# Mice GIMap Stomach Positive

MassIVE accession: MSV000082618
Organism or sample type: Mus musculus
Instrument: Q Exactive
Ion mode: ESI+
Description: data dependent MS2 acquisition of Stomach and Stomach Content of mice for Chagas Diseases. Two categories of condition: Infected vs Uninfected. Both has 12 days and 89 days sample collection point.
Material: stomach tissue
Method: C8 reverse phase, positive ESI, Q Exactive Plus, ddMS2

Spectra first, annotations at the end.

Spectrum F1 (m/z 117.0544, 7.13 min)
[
53.0025   25
53.0389   66 C4H5+ (CH2O2 + H2O lost)
57.0337   68 C3H5O+ (C2H4O2 lost)
59.0493   24
69.0335   999 C4H5O+ (CH4O2 lost)
71.0491   505 C4H7O+ (CH2O2 lost)
72.0445   27
72.0808   21
73.0283   82 C3H5O2+ (C2H4O lost)
80.9450   40
81.0334   73 C5H5O+ (2 H2O lost)
98.9554   21
99.0440   317 C5H7O2+ (H2O lost)
117.0545   191 C5H9O3+ precursor
]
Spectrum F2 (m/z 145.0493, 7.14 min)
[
53.0389   82 C4H5+ (C2H4O4 lost)
55.0182   42 C3H3O+ (C3H6O3 lost)
57.0338   38
62.9293   50
69.0334   24
71.0491   305 C4H7O+ (C2H2O3 lost)
81.0335   100 C5H5O+ (CH2O2 + H2O lost)
85.0283   51 C4H5O2+ (C2H4O2 lost)
99.0440   999 C5H7O2+ (CH2O2 lost)
103.9556   35
121.9661   128
122.0191   61
127.0389   214 C6H7O3+ (H2O lost)
145.0495   196 C6H9O4+ precursor
]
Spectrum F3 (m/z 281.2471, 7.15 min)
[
55.0545   613 C4H7+
57.0702   442 C4H9+
67.0543   448 C5H7+
69.0699   999 C5H9+
79.0542   371 C6H7+
81.0697   787 C6H9+
83.0855   558 C6H11+
95.0855   735 C7H11+
97.1012   577 C7H13+
109.1012   373 C8H13+
132.9580   357
216.9790   425
239.9957   860
245.2254   416 C18H29+ (2 H2O lost)
]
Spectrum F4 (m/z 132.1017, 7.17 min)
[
69.0699   37
80.9926   21
86.0963   999 C5H12N+ (CH2O2 lost)
90.9031   192
99.0032   95
122.0191   184
132.1019   30 C6H14NO2+ precursor
]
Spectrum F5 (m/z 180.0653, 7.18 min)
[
79.0542   95 C6H7+
80.0494   145 C5H6N+
94.0650   64 C6H8N+ (C3H2O3 lost)
106.0650   266 C7H8N+ (C2H2O3 lost)
108.0442   999 C6H6NO+ (C3H4O2 lost)
120.0806   709
121.0646   82 C8H9O+ (CHNO2 lost)
134.0599   402 C8H8NO+ (CH2O2 lost)
134.0962   62
152.0163   82
152.0704   639 C8H10NO2+ (CO lost)
152.1065   87
162.0911   120
180.0648   329 C9H10NO3+ precursor
]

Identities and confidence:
F1 (117.0544): Composition C5H9O3+; not identified further.
F2 (145.0493): Composition C6H9O4+; not identified further.
F3 (281.2471): Composition C18H33O2+; not identified further.
F4 (132.1017): Likely formula C6H13NO2 ([M+H]+, ion C6H14NO2+).
Ranked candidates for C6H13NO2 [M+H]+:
  Leucine, CC(C)CC(N)C(=O)O 15%
  Isoleucine, CCC(C)C(N)C(=O)O 13%
  Norleucine, CCCCC(N)C(=O)O 3%
  not listed 69%
F5 (180.0653): Composition C9H10NO3+; not identified further.
Ranked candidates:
  alapyridaine, CC(C(=O)[O-])[n+]1cc(O)ccc1CO as [M+H-H2O]+ 4%
  2-[2-formyl-5-(hydroxymethyl)pyrrol-1-yl]propanoic acid, CC(C(=O)O)n1c(C=O)ccc1CO as [M+H-H2O]+ (in silico) 4%
  CC1C(=O)OCc2ccc(C=O)n21 as [M+H]+ 3%
  not listed 89%
